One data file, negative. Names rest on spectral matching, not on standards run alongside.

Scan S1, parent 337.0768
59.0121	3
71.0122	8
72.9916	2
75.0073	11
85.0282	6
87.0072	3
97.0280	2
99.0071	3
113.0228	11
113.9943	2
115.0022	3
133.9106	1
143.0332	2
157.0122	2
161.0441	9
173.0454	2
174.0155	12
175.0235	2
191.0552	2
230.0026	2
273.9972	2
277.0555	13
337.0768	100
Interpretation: Ion formula C12H17O11-; adduct and structure open. Likely class: Fatty Acyls. Confidence 1.00. tR 8.8 min. Energy setting: 30.
Peak formulas, by exact mass: 59.0121 C2H3O2-; 71.0122 C3H3O2-; 72.9916 C2HO3-; 75.0073 C2H3O3-; 85.0282 C4H5O2-; 87.0072 C3H3O3-; 97.0280 C5H5O2-; 99.0071 C4H3O3-; 113.0228 C5H5O3-; 115.0022 C4H3O4-; 143.0332 C6H7O4-; 157.0122 C6H5O5-; 161.0441 C6H9O5-; 173.0454 C7H9O5-; 175.0235 C6H7O6-; 191.0552 C7H11O6-; 277.0555 C10H13O9-; 337.0768 C12H17O11- precursor

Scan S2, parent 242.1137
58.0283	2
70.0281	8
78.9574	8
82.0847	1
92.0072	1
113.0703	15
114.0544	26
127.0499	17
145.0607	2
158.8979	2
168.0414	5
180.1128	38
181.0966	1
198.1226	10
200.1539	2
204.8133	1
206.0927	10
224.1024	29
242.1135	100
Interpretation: Tentative: Pro-Gln (C10H17N3O4, [M-H]-), NC(=O)CCC(NC(=O)C1CCCN1)C(=O)O, or a close isomer. Compound class: Carboxylic acids and derivatives. tR 8.8 min. Energy setting: 30.
Peak formulas, by exact mass: 113.0703 C5H9N2O-; 114.0544 C5H8NO2-; 127.0499 C5H7N2O2-; 145.0607 C5H9N2O3-; 180.1128 C9H14N3O-; 181.0966 C9H13N2O2-; 198.1226 C9H16N3O2-; 206.0927 C10H12N3O2-; 224.1024 C10H14N3O3-; 242.1135 C10H16N3O4- precursor

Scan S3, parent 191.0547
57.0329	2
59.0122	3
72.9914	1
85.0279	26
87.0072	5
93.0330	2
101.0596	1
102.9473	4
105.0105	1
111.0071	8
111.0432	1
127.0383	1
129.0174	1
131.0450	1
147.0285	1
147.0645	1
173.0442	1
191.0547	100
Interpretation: Tentative: Quinic acid (C7H12O6, [M-H]-), O=C(O)C1(O)CC(O)C(O)C(O)C1, or a close isomer. Compound class: Organic oxygen compounds / Organooxygen compounds. tR 8.8 min. Energy setting: 30.
Peak formulas, by exact mass: 59.0122 C2H3O2-; 85.0279 C4H5O2-; 87.0072 C3H3O3-; 93.0330 C6H5O-; 111.0432 C6H7O2-; 127.0383 C6H7O3-; 173.0442 C7H9O5-; 191.0547 C7H11O6- precursor

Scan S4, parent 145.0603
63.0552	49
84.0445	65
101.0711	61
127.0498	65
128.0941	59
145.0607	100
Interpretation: Ion formula C5H9N2O3-; adduct and structure open. Possibly formed in the source. Confidence 0.97. tR 8.9 min. Energy setting: 30.
Peak formulas, by exact mass: 84.0445 C4H6NO-; 101.0711 C4H9N2O-; 127.0498 C5H7N2O2-; 145.0607 C5H9N2O3- precursor

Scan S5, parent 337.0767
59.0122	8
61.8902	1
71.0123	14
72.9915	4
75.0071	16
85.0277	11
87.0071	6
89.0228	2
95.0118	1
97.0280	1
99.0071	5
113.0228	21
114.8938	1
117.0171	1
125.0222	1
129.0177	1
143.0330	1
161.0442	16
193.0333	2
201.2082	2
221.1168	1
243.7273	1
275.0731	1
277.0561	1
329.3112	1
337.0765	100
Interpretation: Ion C12H17O11-, likely [M-H]- of C12H18O11; structure open. Likely class: Organooxygen compounds. Confidence 0.96. tR 8.9 min. Energy setting: 30.
Peak formulas, by exact mass: 59.0122 C2H3O2-; 71.0123 C3H3O2-; 72.9915 C2HO3-; 75.0071 C2H3O3-; 85.0277 C4H5O2-; 87.0071 C3H3O3-; 89.0228 C3H5O3-; 95.0118 C5H3O2-; 97.0280 C5H5O2-; 99.0071 C4H3O3-; 113.0228 C5H5O3-; 117.0171 C4H5O4-; 125.0222 C6H5O3-; 129.0177 C5H5O4-; 143.0330 C6H7O4-; 161.0442 C6H9O5-; 193.0333 C6H9O7-; 275.0731 C11H15O8-; 277.0561 C10H13O9-; 337.0765 C12H17O11- precursor

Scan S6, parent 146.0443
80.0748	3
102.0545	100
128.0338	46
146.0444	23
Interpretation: Ion C5H8NO4-, likely [M-H]- of C5H9NO4; structure open. Confidence 0.96. tR 8.9 min. Energy setting: 30.
Peak formulas, by exact mass: 102.0545 C4H8NO2-; 128.0338 C5H6NO3-; 146.0444 C5H8NO4- precursor
Candidates for C5H9NO4 [M-H]-, with the chance of each: glutamic acid, NC(CCC(=O)O)C(=O)O 47%; threo-beta-Methylaspartic acid, CC(C(=O)O)C(N)C(=O)O 14%; 3-Aminopentanedioic acid, NC(CC(=O)O)CC(=O)O 9%; other 30%

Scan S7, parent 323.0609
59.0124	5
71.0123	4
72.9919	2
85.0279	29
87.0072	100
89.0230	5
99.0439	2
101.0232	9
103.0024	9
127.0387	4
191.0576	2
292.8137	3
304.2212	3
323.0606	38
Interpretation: Ion C11H15O11-, likely [M-H]- of C11H16O11; structure open. Confidence 0.95. tR 8.8 min. Energy setting: 30.
Peak formulas, by exact mass: 59.0124 C2H3O2-; 85.0279 C4H5O2-; 87.0072 C3H3O3-; 89.0230 C3H5O3-; 101.0232 C4H5O3-; 103.0024 C3H3O4-; 323.0606 C11H15O11- precursor
Candidates for C11H16O11 [M-H]-, with the chance of each: O=C(O)CC(O)(CC(=O)C(=O)C(O)C(O)C(O)CO)C(=O)O (in silico) 6%; CC(=O)C(=O)OOC(=O)CC1(O)OC(CO)C(O)C(O)C1O 5%; other 89%

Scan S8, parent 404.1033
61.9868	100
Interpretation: Unassigned. tR 8.8 min. Energy setting: 30.

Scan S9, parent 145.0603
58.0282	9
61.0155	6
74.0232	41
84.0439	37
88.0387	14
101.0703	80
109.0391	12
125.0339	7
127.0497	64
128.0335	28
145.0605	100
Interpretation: Glutamine, C5H10N2O3, [M-H]-, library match (level 2). SMILES N=C(O)CCC(N)C(=O)O. (Carboxylic acids and derivatives). tR 8.8 min. Energy setting: 30.
Peak formulas, by exact mass: 58.0282 C2H4NO-; 74.0232 C2H4NO2- glycinate; 84.0439 C4H6NO-; 101.0703 C4H9N2O-; 109.0391 C5H5N2O-; 127.0497 C5H7N2O2-; 128.0335 C5H6NO3-; 145.0605 C5H9N2O3- precursor

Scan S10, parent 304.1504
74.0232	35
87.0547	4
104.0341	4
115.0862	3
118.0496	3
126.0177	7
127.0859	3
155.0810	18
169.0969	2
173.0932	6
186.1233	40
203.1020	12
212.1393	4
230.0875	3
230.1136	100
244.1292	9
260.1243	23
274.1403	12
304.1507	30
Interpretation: Ion formula C12H22N3O6-; adduct and structure open. Confidence 1.00. tR 8.8 min. Energy setting: 30.
Peak formulas, by exact mass: 74.0232 C2H4NO2-; 126.0177 C5H4NO3-; 155.0810 C7H11N2O2-; 186.1233 C8H16N3O2-; 203.1020 C8H15N2O4-; 212.1393 C10H18N3O2-; 274.1403 C11H20N3O5-; 304.1507 C12H22N3O6- precursor

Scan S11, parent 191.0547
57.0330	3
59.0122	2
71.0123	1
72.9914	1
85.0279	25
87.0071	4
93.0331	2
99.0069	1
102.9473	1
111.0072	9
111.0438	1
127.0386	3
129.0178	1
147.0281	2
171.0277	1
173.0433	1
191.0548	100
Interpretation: Formula C7H12O6, ion [M-H]-. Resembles Quinic acid (O=C(O)C1(O)CC(O)C(O)C(O)C1) but not peak for peak; possibly an isomer. Belongs to Organic oxygen compounds / Organooxygen compounds. tR 8.8 min. Energy setting: 30.
Peak formulas, by exact mass: 59.0122 C2H3O2-; 71.0123 C3H3O2-; 85.0279 C4H5O2-; 87.0071 C3H3O3-; 93.0331 C6H5O-; 111.0438 C6H7O2-; 127.0386 C6H7O3-; 173.0433 C7H9O5-; 191.0548 C7H11O6- precursor

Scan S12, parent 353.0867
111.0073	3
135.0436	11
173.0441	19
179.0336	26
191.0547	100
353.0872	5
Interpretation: [M-H]-, C16H18O9, O=C(C=Cc1ccc(O)c(O)c1)OC1CC(O)(C(=O)O)CC(O)C1O, Chlorogenic Acid [level 2] Ambiguous: Cryptochlorogenic acid (O=C(C=Cc1ccc(O)c(O)c1)OC1C(O)CC(O)(C(=O)O)CC1O) fits too. (Organooxygen compounds). tR 8.8 min. Energy setting: 30.
Peak formulas, by exact mass: 135.0436 C8H7O2-; 173.0441 C7H9O5-; 179.0336 C9H7O4-; 191.0547 C7H11O6-; 353.0872 C16H17O9- precursor

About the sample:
MS platform: Thermo Q Exactive Plus Orbitrap
Study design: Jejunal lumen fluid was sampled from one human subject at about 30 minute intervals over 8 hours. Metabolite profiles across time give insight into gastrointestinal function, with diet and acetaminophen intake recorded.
Sample metadata: run type: pooled QC; method: HILIC, negative mode; material: Jejunum
Title: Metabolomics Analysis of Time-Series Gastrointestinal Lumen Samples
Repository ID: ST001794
